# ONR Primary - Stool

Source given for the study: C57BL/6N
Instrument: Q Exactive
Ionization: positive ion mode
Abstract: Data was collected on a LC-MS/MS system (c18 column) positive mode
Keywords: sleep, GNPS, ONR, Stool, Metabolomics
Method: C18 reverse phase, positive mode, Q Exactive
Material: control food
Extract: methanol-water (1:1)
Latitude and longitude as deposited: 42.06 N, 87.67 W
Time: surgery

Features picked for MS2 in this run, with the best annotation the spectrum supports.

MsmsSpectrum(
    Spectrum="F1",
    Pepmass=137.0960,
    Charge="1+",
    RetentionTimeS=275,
    peak_list=[(55.0183, 4, "C3H3O+ loss of C6H10"), (55.0548, 9, "C4H7+ loss of C5H6O"), (67.0546, 68, "C5H7+ loss of C4H6O"), (69.0338, 19, "C4H5O+ loss of C5H8"), (69.0702, 7, "C5H9+ loss of C4H4O"), (79.0544, 12, "C6H7+ loss of C3H6O"), (81.0336, 12, "C5H5O+ loss of C4H8"), (81.0700, 37, "C6H9+ loss of C3H4O"), (91.0543, 17, "C7H7+ loss of C2H6O"), (93.0699, 16, "C7H9+ loss of C2H4O"), (94.0731, 5), (95.0491, 26, "C6H7O+ loss of C3H6"), (95.0855, 40, "C7H11+ loss of C2H2O"), (97.0284, 8), (107.0854, 6, "C8H11+ loss of CH2O"), (108.0444, 5), (108.0889, 5), (109.0648, 17, "C7H9O+ loss of C2H4"), (109.1012, 46, "C8H13+ loss of CO"), (119.0855, 12, "C9H11+ loss of H2O"), (122.0362, 8), (137.0961, 100, "C9H13O+ (precursor)")]
)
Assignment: Composition C9H13O+; not identified further.

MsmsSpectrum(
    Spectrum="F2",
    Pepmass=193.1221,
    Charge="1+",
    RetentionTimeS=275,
    peak_list=[(67.0546, 19, "C5H7+ loss of C7H10O2"), (79.0544, 27, "C6H7+ loss of C6H10O2"), (81.0337, 35, "C5H5O+ loss of C7H12O"), (81.0700, 25, "C6H9+ loss of C6H8O2"), (91.0542, 39, "C7H7+ loss of C5H10O2"), (93.0699, 60, "C7H9+ loss of C5H8O2"), (95.0492, 21, "C6H7O+ loss of C6H10O"), (95.0854, 17, "C7H11+ loss of C5H6O2"), (105.0699, 39, "C8H9+ loss of C4H8O2"), (107.0855, 26, "C8H11+ loss of C4H6O2"), (119.0855, 34, "C9H11+ loss of C3H6O2"), (133.0648, 20, "C9H9O+ loss of C3H8O"), (133.1011, 100, "C10H13+ loss of C2H4O2"), (135.0441, 22, "C8H7O2+ loss of C4H10"), (135.1167, 22, "C10H15+ loss of C2H2O2"), (147.1168, 39, "C11H15+ loss of CH2O2"), (152.1069, 43), (157.1013, 20, "C12H13+ loss of 2 H2O"), (175.1118, 31, "C12H15O+ loss of H2O"), (175.1480, 18), (180.1018, 22), (193.1220, 58, "C12H17O2+ (precursor)")]
)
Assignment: Composition C12H17O2+; not identified further.

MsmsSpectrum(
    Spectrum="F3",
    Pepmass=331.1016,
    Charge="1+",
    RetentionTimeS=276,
    peak_list=[(81.0336, 14, "C5H5O+"), (97.0284, 8, "C5H5O2+"), (109.0284, 100, "C6H5O2+"), (110.0319, 3), (127.0390, 81, "C6H7O3+"), (128.0424, 2), (139.0388, 4, "C7H7O3+ loss of C7H12O6"), (169.0495, 17, "C8H9O4+ loss of C6H10O5"), (203.1794, 3), (313.2520, 2)]
)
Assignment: Composition C14H19O9+; not identified further. May be an in-source fragment.

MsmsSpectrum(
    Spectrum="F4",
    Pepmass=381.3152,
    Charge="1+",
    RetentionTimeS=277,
    peak_list=[(81.0700, 23, "C6H9+"), (93.0699, 19, "C7H9+"), (95.0856, 35, "C7H11+"), (105.0701, 13, "C8H9+"), (107.0855, 31, "C8H11+"), (109.1012, 25, "C8H13+"), (119.0856, 16, "C9H11+"), (121.1012, 25, "C9H13+"), (133.1013, 16, "C10H13+"), (135.1170, 15, "C10H15+"), (147.1168, 18, "C11H15+"), (149.1325, 100, "C11H17+"), (159.1171, 21, "C12H15+"), (161.1325, 32, "C12H17+"), (163.1482, 15, "C12H19+"), (173.1326, 12, "C13H17+"), (175.1481, 20, "C13H19+"), (209.0785, 16), (219.1742, 22, "C15H23O+ loss of C12H18"), (233.1901, 14, "C16H25O+ loss of C11H16"), (363.3042, 14, "C27H39+ loss of H2O"), (381.3153, 93, "C27H41O+ (precursor)")]
)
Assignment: Composition C27H41O+; not identified further.

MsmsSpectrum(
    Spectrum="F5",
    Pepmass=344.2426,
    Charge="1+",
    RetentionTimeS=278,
    peak_list=[(55.0548, 46, "C4H7+"), (67.0544, 47, "C5H7+"), (69.0702, 42, "C5H9+"), (79.0543, 30, "C6H7+"), (81.0702, 80, "C6H9+"), (83.0855, 27, "C6H11+"), (93.0697, 50, "C7H9+"), (95.0488, 27, "C6H7O+"), (95.0855, 74, "C7H11+"), (97.1012, 100, "C7H13+"), (105.0697, 31, "C8H9+"), (107.0492, 54, "C7H7O+"), (107.0855, 45, "C8H11+"), (109.1012, 50, "C8H13+"), (119.0854, 31, "C9H11+"), (121.1013, 58, "C9H13+"), (123.0437, 45, "C7H7O2+"), (125.0961, 26, "C8H13O+"), (133.1010, 38, "C10H13+"), (151.1116, 25, "C10H15O+ loss of C8H19NO4"), (182.1172, 39, "C10H16NO2+ loss of C8H18O3"), (312.2530, 60)]
)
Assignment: Composition C18H34NO5+; not identified further.

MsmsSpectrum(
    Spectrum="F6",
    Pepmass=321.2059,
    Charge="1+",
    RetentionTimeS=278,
    peak_list=[(59.0495, 19, "C3H7O+"), (67.0546, 35, "C5H7+"), (69.0703, 29, "C5H9+"), (81.0699, 39, "C6H9+"), (93.0699, 27, "C7H9+"), (95.0855, 37, "C7H11+"), (105.0701, 19, "C8H9+"), (107.0855, 34, "C8H11+"), (109.1012, 51, "C8H13+"), (119.0854, 37, "C9H11+"), (121.1011, 22, "C9H13+"), (131.0853, 22, "C10H11+ loss of C9H18O4"), (133.1012, 23, "C10H13+ loss of C9H16O4"), (135.0803, 30, "C9H11O+ loss of C10H18O3"), (137.0962, 34, "C9H13O+ loss of C10H16O3"), (161.0969, 30, "C11H13O+ loss of C8H16O3"), (173.0957, 22, "C12H13O+ loss of C7H16O3"), (173.1178, 26, "C9H17O3+ loss of C10H12O"), (271.1686, 31, "C18H23O2+ loss of CH6O2"), (289.1784, 25), (303.1959, 100, "C19H27O3+ loss of H2O"), (321.2050, 47, "C19H29O4+ (precursor)")]
)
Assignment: Ion C19H29O4+, likely [M+H]+ of C19H28O4; structure open.

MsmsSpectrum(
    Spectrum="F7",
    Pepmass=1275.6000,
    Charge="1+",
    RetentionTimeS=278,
    peak_list=[(70.0654, 7), (81.0335, 5, "C5H5O+"), (84.0445, 3), (85.0284, 6, "C4H5O2+"), (97.0285, 10, "C5H5O2+"), (109.0285, 100, "C6H5O2+"), (127.0390, 26, "C6H7O3+"), (139.0388, 5, "C7H7O3+"), (141.0182, 8, "C6H5O4+"), (145.0498, 3), (169.0496, 31, "C8H9O4+"), (211.0603, 4), (226.1186, 2), (229.0710, 3), (271.0814, 3), (331.1026, 4)]
)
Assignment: Composition C61H95O28+; not identified further. Class: Organooxygen compounds.

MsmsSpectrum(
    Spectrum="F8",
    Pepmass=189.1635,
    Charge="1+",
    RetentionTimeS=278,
    peak_list=[(55.0547, 8, "C4H7+ loss of C10H14"), (81.0700, 15, "C6H9+ loss of C8H12"), (83.0855, 7, "C6H11+ loss of C8H10"), (91.0543, 12, "C7H7+ loss of C7H14"), (93.0697, 8, "C7H9+ loss of C7H12"), (95.0855, 23, "C7H11+ loss of C7H10"), (97.1013, 15, "C7H13+ loss of C7H8"), (105.0700, 25, "C8H9+ loss of C6H12"), (107.0855, 16, "C8H11+ loss of C6H10"), (109.1013, 8, "C8H13+ loss of C6H8"), (119.0855, 34, "C9H11+ loss of C5H10"), (121.1013, 9, "C9H13+ loss of C5H8"), (125.0961, 15), (133.1012, 41, "C10H13+ loss of C4H8"), (143.0859, 7), (145.1012, 9, "C11H13+ loss of C3H8"), (147.1169, 27, "C11H15+ loss of C3H6"), (161.0961, 7), (161.1328, 15, "C12H17+ loss of C2H4"), (162.0547, 7), (171.1169, 9), (189.1638, 100, "C14H21+ (precursor)")]
)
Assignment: Composition C14H21+; not identified further.

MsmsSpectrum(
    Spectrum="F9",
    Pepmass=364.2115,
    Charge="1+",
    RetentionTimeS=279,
    peak_list=[(67.0546, 13, "C5H7+"), (81.0700, 23, "C6H9+"), (93.0700, 14, "C7H9+"), (95.0857, 14, "C7H11+"), (96.0808, 11, "C6H10N+"), (107.0491, 19, "C7H7O+"), (123.0805, 10, "C8H11O+"), (135.1169, 15, "C10H15+"), (140.0705, 24, "C7H10NO2+"), (142.0863, 23, "C7H12NO2+"), (149.1325, 9, "C11H17+"), (159.1168, 15, "C12H15+"), (168.0656, 29, "C8H10NO3+ loss of C12H20O2"), (177.1273, 13, "C12H17O+ loss of C8H13NO4"), (187.1116, 19, "C13H15O+ loss of C7H15NO4"), (195.1378, 10, "C12H19O2+ loss of C8H11NO3"), (223.1325, 13, "C13H19O3+ loss of C7H11NO2"), (241.1436, 19, "C13H21O4+ loss of C7H9NO"), (300.1954, 21, "C19H26NO2+ loss of CH2O2 + H2O"), (318.2062, 49, "C19H28NO3+ loss of CH2O2"), (346.2021, 9, "C20H28NO4+ loss of H2O"), (364.2124, 100, "C20H30NO5+ (precursor)")]
)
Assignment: Composition C20H30NO5+; not identified further.

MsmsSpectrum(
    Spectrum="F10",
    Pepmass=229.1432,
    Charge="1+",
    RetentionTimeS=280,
    peak_list=[(57.0340, 13, "C3H5O+ loss of C9H16O3"), (67.0546, 63, "C5H7+ loss of C7H14O4"), (81.0701, 11, "C6H9+ loss of C6H12O4"), (83.0856, 7, "C6H11+ loss of C6H10O4"), (91.0543, 14, "C7H7+ loss of C5H14O4"), (93.0699, 8, "C7H9+ loss of C5H12O4"), (95.0855, 7, "C7H11+ loss of C5H10O4"), (105.0699, 9, "C8H9+ loss of C4H12O4"), (107.0855, 8, "C8H11+ loss of C4H10O4"), (109.1012, 100, "C8H13+ loss of C4H8O4"), (119.0856, 9, "C9H11+ loss of C3H10O4"), (127.0392, 8, "C6H7O3+ loss of C6H14O"), (129.0699, 10, "C10H9+ loss of C2H12O4"), (135.0440, 61), (143.0856, 18, "C11H11+ loss of CH10O4"), (149.0598, 26, "C9H9O2+ loss of C3H12O2"), (155.1066, 8, "C9H15O2+ loss of C3H6O2"), (157.1012, 6, "C12H13+ loss of H8O4"), (173.0598, 7), (173.1174, 21, "C9H17O3+ loss of C3H4O"), (187.0754, 8), (229.1438, 25, "C12H21O4+ (precursor)")]
)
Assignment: Composition C12H21O4+; not identified further. May be an in-source fragment.

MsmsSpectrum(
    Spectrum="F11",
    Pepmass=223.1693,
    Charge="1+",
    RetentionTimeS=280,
    peak_list=[(67.0546, 25, "C5H7+ loss of C9H16O2"), (79.0544, 8, "C6H7+ loss of C8H16O2"), (81.0336, 10, "C5H5O+ loss of C9H18O"), (81.0700, 86, "C6H9+ loss of C8H14O2"), (91.0540, 5, "C7H7+ loss of C7H16O2"), (93.0700, 14, "C7H9+ loss of C7H14O2"), (95.0491, 29, "C6H7O+ loss of C8H16O"), (95.0855, 100, "C7H11+ loss of C7H12O2"), (107.0855, 15, "C8H11+ loss of C6H12O2"), (109.1012, 35, "C8H13+ loss of C6H10O2"), (121.1012, 15, "C9H13+ loss of C5H10O2"), (123.0807, 5, "C8H11O+ loss of C6H12O"), (131.0856, 8), (145.1013, 10, "C11H13+ loss of C3H10O2"), (149.0962, 6, "C10H13O+ loss of C4H10O"), (159.1172, 7, "C12H15+ loss of C2H8O2"), (163.1119, 7, "C11H15O+ loss of C3H8O"), (163.1483, 7, "C12H19+ loss of C2H4O2"), (187.1478, 7, "C14H19+ loss of 2 H2O"), (200.1909, 5), (205.1579, 5, "C14H21O+ loss of H2O"), (223.1671, 16, "C14H23O2+ (precursor)")]
)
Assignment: Composition C14H23O2+; not identified further.

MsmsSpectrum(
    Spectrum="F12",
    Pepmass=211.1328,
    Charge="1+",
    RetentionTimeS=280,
    peak_list=[(55.0547, 17, "C4H7+ loss of C8H12O3"), (67.0545, 19, "C5H7+ loss of C7H12O3"), (79.0544, 21, "C6H7+ loss of C6H12O3"), (81.0336, 100, "C5H5O+ loss of C7H14O2"), (81.0700, 26, "C6H9+ loss of C6H10O3"), (83.0492, 36, "C5H7O+ loss of C7H12O2"), (83.0856, 44, "C6H11+ loss of C6H8O3"), (91.0542, 24, "C7H7+ loss of C5H12O3"), (93.0699, 16, "C7H9+ loss of C5H10O3"), (95.0491, 38, "C6H7O+ loss of C6H12O2"), (105.0699, 19, "C8H9+ loss of C4H10O3"), (111.0804, 13, "C7H11O+ loss of C5H8O2"), (119.0855, 21, "C9H11+ loss of C3H8O3"), (127.0390, 17, "C6H7O3+ loss of C6H12"), (129.0698, 13, "C10H9+ loss of C2H10O3"), (131.0855, 16, "C10H11+ loss of C2H8O3"), (133.1011, 14, "C10H13+ loss of C2H6O3"), (147.1167, 19, "C11H15+ loss of CH2O2 + H2O"), (157.1012, 23, "C12H13+ loss of 3 H2O"), (175.1117, 21, "C12H15O+ loss of 2 H2O"), (193.1222, 40, "C12H17O2+ loss of H2O"), (211.1321, 16, "C12H19O3+ (precursor)")]
)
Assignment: Composition C12H19O3+; not identified further.
Chance of each structure for C12H18O3 [M+H]+: 2-furan-octanoic acid, O=C(O)CCCCCCCc1ccco1: 47%; something else: 53%

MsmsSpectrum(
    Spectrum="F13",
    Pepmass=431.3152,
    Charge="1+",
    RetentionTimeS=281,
    peak_list=[(67.0545, 5, "C5H7+"), (85.0649, 7, "C5H9O+"), (95.0855, 6, "C7H11+"), (107.0856, 9, "C8H11+"), (109.1013, 10, "C8H13+"), (113.0598, 7, "C6H9O2+"), (121.1012, 15, "C9H13+"), (133.1010, 9, "C10H13+"), (136.0617, 15), (138.0551, 12), (145.1014, 6, "C11H13+"), (147.1168, 12, "C11H15+"), (157.1012, 18, "C12H13+"), (159.1168, 13, "C12H15+"), (171.1171, 6, "C13H15+"), (175.1115, 6, "C12H15O+"), (197.1326, 5, "C15H17+"), (253.1950, 53, "C19H25+ loss of C8H18O4"), (271.2054, 100, "C19H27O+ loss of C8H16O3"), (272.2084, 10), (355.2633, 8, "C24H35O2+ loss of C3H8O2"), (413.3048, 25, "C27H41O3+ loss of H2O")]
)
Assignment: Composition C27H43O4+; not identified further. Class: Steroids and steroid derivatives.

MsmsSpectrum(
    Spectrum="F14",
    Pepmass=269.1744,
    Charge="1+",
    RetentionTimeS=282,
    peak_list=[(57.0339, 20, "C3H5O+"), (67.0546, 67, "C5H7+"), (69.0701, 27, "C5H9+"), (79.0544, 34, "C6H7+ loss of C9H18O4"), (81.0700, 100, "C6H9+ loss of C9H16O4"), (83.0856, 23, "C6H11+ loss of C9H14O4"), (91.0542, 20, "C7H7+ loss of C8H18O4"), (93.0699, 72, "C7H9+ loss of C8H16O4"), (95.0855, 39, "C7H11+ loss of C8H14O4"), (97.0647, 21, "C6H9O+ loss of C9H16O3"), (107.0855, 39, "C8H11+ loss of C7H14O4"), (109.1012, 16, "C8H13+ loss of C7H12O4"), (121.1012, 32, "C9H13+ loss of C6H12O4"), (131.0854, 16, "C10H11+ loss of C5H14O4"), (133.1013, 20, "C10H13+ loss of C5H12O4"), (135.1169, 19, "C10H15+ loss of C5H10O4"), (149.1326, 56, "C11H17+ loss of C4H8O4"), (159.1168, 35, "C12H15+ loss of C3H10O4"), (177.1273, 17, "C12H17O+ loss of C3H8O3"), (195.1380, 13, "C12H19O2+ loss of C3H6O2"), (254.0574, 14), (269.1743, 49, "C15H25O4+ (precursor)")]
)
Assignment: Composition C15H25O4+; not identified further.

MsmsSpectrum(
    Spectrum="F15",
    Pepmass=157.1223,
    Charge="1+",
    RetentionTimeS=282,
    peak_list=[(55.0547, 45, "C4H7+ loss of C5H10O2"), (57.0341, 8, "C3H5O+ loss of C6H12O"), (57.0704, 11, "C4H9+ loss of C5H8O2"), (67.0546, 15, "C5H7+ loss of C4H10O2"), (69.0337, 8, "C4H5O+ loss of C5H12O"), (69.0702, 100, "C5H9+ loss of C4H8O2"), (71.0858, 14, "C5H11+ loss of C4H6O2"), (74.9379, 11), (79.0544, 26, "C6H7+ loss of C3H10O2"), (81.0700, 22, "C6H9+ loss of C3H8O2"), (83.0492, 64, "C5H7O+ loss of C4H10O"), (83.0856, 10, "C6H11+ loss of C3H6O2"), (93.0699, 49, "C7H9+ loss of C2H8O2"), (95.0855, 32, "C7H11+ loss of C2H6O2"), (97.0648, 27, "C6H9O+ loss of C3H8O"), (97.1012, 37, "C7H13+ loss of C2H4O2"), (115.9639, 24), (121.1011, 23, "C9H13+ loss of 2 H2O"), (129.0699, 40), (139.1117, 43, "C9H15O+ loss of H2O"), (142.0777, 31), (157.1214, 22, "C9H17O2+ (precursor)")]
)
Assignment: Ion C9H17O2+, likely [M+H]+ of C9H16O2; structure open. Class: Lactones.
Chance of each structure for C9H16O2 [M+H]+: Hept-trans-2-en-1-yl acetate, CCCCC=CCOC(C)=O: 7%; hex-2-en-1-yl propanoate, CCCC=CCOC(=O)CC: 6%; Delta-nonalactone, CCCCC1CCCC(=O)O1: 4%; Allyl hexanoate, C=CCOC(=O)CCCCC: 3%; something else: 80%

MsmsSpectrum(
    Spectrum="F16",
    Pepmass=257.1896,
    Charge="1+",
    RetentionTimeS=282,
    peak_list=[(57.0339, 12, "C3H5O+"), (57.0704, 10, "C4H9+"), (67.0545, 13, "C5H7+ loss of C13H18O"), (81.0700, 14, "C6H9+ loss of C12H16O"), (95.0855, 15, "C7H11+ loss of C11H14O"), (105.0698, 8, "C8H9+ loss of C10H16O"), (109.1012, 9, "C8H13+ loss of C10H12O"), (117.0697, 11, "C9H9+ loss of C9H16O"), (129.0701, 14, "C10H9+ loss of C8H16O"), (131.0856, 24, "C10H11+ loss of C8H14O"), (143.0856, 19, "C11H11+ loss of C7H14O"), (145.1012, 72, "C11H13+ loss of C7H12O"), (157.1012, 19, "C12H13+ loss of C6H12O"), (159.1166, 27, "C12H15+ loss of C6H10O"), (169.1017, 12, "C13H13+ loss of C5H12O"), (171.1167, 19, "C13H15+ loss of C5H10O"), (173.1325, 14, "C13H17+ loss of C5H8O"), (183.1168, 18, "C14H15+ loss of C4H10O"), (185.1324, 40, "C14H17+ loss of C4H8O"), (197.1323, 15, "C15H17+ loss of C3H8O"), (239.1793, 33, "C18H23+ loss of H2O"), (257.1896, 100, "C18H25O+ (precursor)")]
)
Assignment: Composition C18H25O+; not identified further.

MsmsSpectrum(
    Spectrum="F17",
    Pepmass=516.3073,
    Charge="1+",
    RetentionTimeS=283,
    peak_list=[(60.0813, 6, "C3H10N+"), (86.0965, 21, "C5H12N+"), (104.1070, 66, "C5H14NO+"), (124.9999, 8, "C2H6O4P+"), (184.0733, 100, "C5H15NO4P+"), (185.0774, 2), (195.0029, 5), (498.3015, 2), (516.3093, 6, "C26H47NO7P+ (precursor)")]
)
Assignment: Fragments are those of a lysophosphatidylcholine. Mass fits LPC 18:4, C26H46NO7P, as [M+H]+.

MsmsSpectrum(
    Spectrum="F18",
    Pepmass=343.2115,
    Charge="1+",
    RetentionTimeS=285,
    peak_list=[(55.0547, 19, "C4H7+"), (67.0546, 36, "C5H7+"), (79.0544, 21, "C6H7+"), (81.0700, 32, "C6H9+"), (83.0856, 15, "C6H11+"), (93.0699, 34, "C7H9+"), (95.0493, 15, "C6H7O+"), (95.0855, 81, "C7H11+"), (97.1011, 36, "C7H13+"), (107.0492, 47, "C7H7O+"), (107.0856, 19, "C8H11+"), (109.1012, 100, "C8H13+"), (119.0851, 25, "C9H11+"), (125.0961, 49, "C8H13O+"), (135.1166, 15, "C10H15+"), (137.0960, 34, "C9H13O+"), (155.1066, 45, "C9H15O2+ loss of C9H16O4"), (163.1117, 29, "C11H15O+ loss of C7H16O5"), (177.1266, 16, "C12H17O+ loss of C6H14O5"), (189.1122, 40, "C9H17O4+ loss of C9H14O2"), (227.1281, 17, "C12H19O4+ loss of C6H12O2"), (325.1993, 15)]
)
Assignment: Composition C18H31O6+; not identified further.

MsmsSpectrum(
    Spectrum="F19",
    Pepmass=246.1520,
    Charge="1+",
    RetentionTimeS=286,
    peak_list=[(55.0547, 3), (56.0499, 2), (57.0703, 3), (62.9903, 7, "CH3OS+ loss of C11H21NO"), (67.0545, 4, "C5H7+ loss of C7H17NO2S"), (69.0702, 5, "C5H9+ loss of C7H15NO2S"), (79.0544, 5, "C6H7+ loss of C6H17NO2S"), (81.0006, 100, "CH5O2S+ loss of C11H19N"), (81.0700, 10, "C6H9+ loss of C6H15NO2S"), (82.0652, 5, "C5H8N+ loss of C7H16O2S"), (83.0856, 4, "C6H11+ loss of C6H13NO2S"), (84.0809, 5, "C5H10N+ loss of C7H14O2S"), (93.0699, 12, "C7H9+ loss of C5H15NO2S"), (95.0856, 3), (96.0807, 10, "C6H10N+ loss of C6H14O2S"), (107.0855, 10, "C8H11+ loss of C4H13NO2S"), (110.0964, 12, "C7H12N+ loss of C5H12O2S"), (121.1012, 6, "C9H13+ loss of C3H11NO2S"), (124.1121, 8, "C8H14N+ loss of C4H10O2S"), (149.1325, 7, "C11H17+ loss of CH7NO2S"), (166.1590, 40, "C11H20N+ loss of CH4O2S"), (246.1521, 99, "C12H24NO2S+ (precursor)")]
)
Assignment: Composition C12H24NO2S+; not identified further.

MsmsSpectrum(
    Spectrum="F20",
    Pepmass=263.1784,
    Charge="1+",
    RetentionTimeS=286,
    peak_list=[(67.0546, 3), (69.0701, 3), (79.0544, 3), (81.0006, 21, "CH5O2S+ loss of C11H22N2"), (81.0700, 6, "C6H9+ loss of C6H18N2O2S"), (91.0542, 2), (93.0699, 8, "C7H9+ loss of C5H18N2O2S"), (95.0854, 5, "C7H11+ loss of C5H16N2O2S"), (105.0697, 3), (107.0854, 7, "C8H11+ loss of C4H16N2O2S"), (109.1015, 4, "C8H13+ loss of C4H14N2O2S"), (121.1012, 9, "C9H13+ loss of C3H14N2O2S"), (133.1013, 2), (135.1167, 4, "C10H15+ loss of C2H12N2O2S"), (147.1170, 2), (149.1328, 4, "C11H17+ loss of CH10N2O2S"), (161.1326, 2), (166.1591, 12, "C11H20N+ loss of CH7NO2S"), (227.1799, 3), (245.1897, 3), (246.1521, 100, "C12H24NO2S+ loss of NH3"), (247.1557, 4)]
)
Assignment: Composition C12H27N2O2S+; not identified further.
Chance of each structure for C12H23NO2S [M+NH4]+: CS(=O)(=O)CCCCCCCCCCC#N (in silico): 13%; something else: 87%

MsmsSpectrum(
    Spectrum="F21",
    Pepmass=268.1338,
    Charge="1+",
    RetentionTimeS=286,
    peak_list=[(67.0546, 9, "C5H7+"), (69.0701, 4, "C5H9+ loss of C7H14NNaO2S"), (79.0544, 9, "C6H7+ loss of C6H16NNaO2S"), (81.0700, 11, "C6H9+ loss of C6H14NNaO2S"), (83.0858, 3, "C6H11+ loss of C6H12NNaO2S"), (86.0965, 3, "C5H12N+ loss of C7H11NaO2S"), (91.0544, 5, "C7H7+ loss of C5H16NNaO2S"), (93.0699, 14, "C7H9+ loss of C5H14NNaO2S"), (95.0854, 7, "C7H11+ loss of C5H12NNaO2S"), (97.0648, 5, "C6H9O+ loss of C6H14NNaOS"), (105.0697, 3, "C8H9+ loss of C4H14NNaO2S"), (107.0855, 8, "C8H11+ loss of C4H12NNaO2S"), (109.1015, 4, "C8H13+ loss of C4H10NNaO2S"), (111.0804, 4, "C7H11O+ loss of C5H12NNaOS"), (119.0857, 3, "C9H11+ loss of C3H12NNaO2S"), (121.1011, 9, "C9H13+ loss of C3H10NNaO2S"), (131.0856, 4, "C10H11+ loss of C2H12NNaO2S"), (133.1008, 4, "C10H13+ loss of C2H10NNaO2S"), (149.1322, 4, "C11H17+ loss of CH6NNaO2S"), (159.1166, 3, "C12H15+ loss of H8NNaO2S"), (235.1691, 6), (268.1338, 100, "C12H23NNaO2S+ (precursor)")]
)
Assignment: Composition C12H23NNaO2S+; not identified further. This ion alone may not settle the call.

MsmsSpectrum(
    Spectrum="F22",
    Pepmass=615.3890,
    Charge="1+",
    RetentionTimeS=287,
    peak_list=[(81.0701, 44, "C6H9+"), (93.0699, 34, "C7H9+"), (95.0855, 100, "C7H11+"), (107.0854, 79, "C8H11+"), (109.1012, 77, "C8H13+"), (119.0857, 43, "C9H11+"), (121.1011, 65, "C9H13+"), (123.1168, 31, "C9H15+"), (133.1012, 59, "C10H13+"), (135.1168, 83, "C10H15+"), (145.1013, 33, "C11H13+"), (147.1168, 52, "C11H15+"), (149.1326, 49, "C11H17+"), (159.1169, 44, "C12H15+"), (161.1323, 50, "C12H17+"), (173.1323, 41, "C13H17+"), (175.1481, 55, "C13H19+"), (187.1486, 30, "C14H19+"), (189.1640, 58, "C14H21+"), (201.1637, 45, "C15H21+"), (203.1791, 39, "C15H23+"), (215.1792, 31, "C16H23+")]
)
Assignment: Level 3: related to the [M+H]+ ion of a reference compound, CC(=O)OCC1(C)C(OC(C)=O)CCC2(C)CC3CCC4C(=CC(=O)C5C(C)(C)C(OC(C)=O)CCC45C)CC3(C)CC21, with +O (+15.9949 Da). That gives C36H54O8 ([M+H]+). Most simply an extra oxygen (hydroxylated or oxidized form), position undetermined.

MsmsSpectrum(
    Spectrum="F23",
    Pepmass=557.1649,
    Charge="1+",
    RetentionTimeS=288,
    peak_list=[(104.1070, 6), (109.0284, 4), (117.0335, 2), (145.0284, 23, "C9H5O2+"), (169.0495, 15, "C8H9O4+"), (177.0546, 100, "C10H9O3+"), (178.0580, 4), (303.0861, 2)]
)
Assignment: Composition C28H29O12+; not identified further. Class: Cinnamic acids and derivatives.

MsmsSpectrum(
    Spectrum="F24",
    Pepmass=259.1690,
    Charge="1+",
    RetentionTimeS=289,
    peak_list=[(67.0545, 12, "C5H7+ loss of C12H16O2"), (81.0700, 20, "C6H9+ loss of C11H14O2"), (91.0541, 15, "C7H7+ loss of C10H16O2"), (93.0699, 12, "C7H9+ loss of C10H14O2"), (95.0855, 15, "C7H11+ loss of C10H12O2"), (105.0699, 20, "C8H9+ loss of C9H14O2"), (117.0699, 21, "C9H9+ loss of C8H14O2"), (119.0856, 17, "C9H11+ loss of C8H12O2"), (121.1014, 11, "C9H13+ loss of C8H10O2"), (131.0855, 33, "C10H11+ loss of C7H12O2"), (133.1010, 19, "C10H13+ loss of C7H10O2"), (143.0854, 11, "C11H11+ loss of C6H12O2"), (145.1012, 28, "C11H13+ loss of C6H10O2"), (157.1013, 16, "C12H13+ loss of C5H10O2"), (159.1167, 20, "C12H15+ loss of C5H8O2"), (171.1166, 15, "C13H15+ loss of C4H8O2"), (173.1326, 11, "C13H17+ loss of C4H6O2"), (185.1325, 13, "C14H17+ loss of C3H6O2"), (213.1639, 22, "C16H21+ loss of CH2O2"), (241.1588, 20, "C17H21O+ loss of H2O"), (241.1949, 16), (259.1689, 100, "C17H23O2+ (precursor)")]
)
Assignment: Composition C17H23O2+; not identified further.

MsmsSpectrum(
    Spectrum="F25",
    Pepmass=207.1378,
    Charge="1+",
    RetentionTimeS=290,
    peak_list=[(67.0545, 17, "C5H7+ loss of C8H12O2"), (79.0543, 30, "C6H7+ loss of C7H12O2"), (81.0700, 31, "C6H9+ loss of C7H10O2"), (91.0542, 50, "C7H7+ loss of C6H12O2"), (93.0699, 86, "C7H9+ loss of C6H10O2"), (95.0492, 19, "C6H7O+ loss of C7H12O"), (95.0855, 25, "C7H11+ loss of C6H8O2"), (105.0699, 29, "C8H9+ loss of C5H10O2"), (107.0855, 33, "C8H11+ loss of C5H8O2"), (109.0648, 27, "C7H9O+ loss of C6H10O"), (119.0491, 37, "C8H7O+ loss of C5H12O"), (119.0855, 27, "C9H11+ loss of C4H8O2"), (133.1011, 25, "C10H13+ loss of C3H6O2"), (147.0440, 37), (147.1167, 79, "C11H15+ loss of C2H4O2"), (149.1326, 26, "C11H17+ loss of C2H2O2"), (161.1326, 25, "C12H17+ loss of CH2O2"), (171.1168, 23, "C13H15+ loss of 2 H2O"), (175.0391, 32), (189.1274, 24, "C13H17O+ loss of H2O"), (189.1637, 22), (207.1380, 100, "C13H19O2+ (precursor)")]
)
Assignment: Composition C13H19O2+; not identified further.
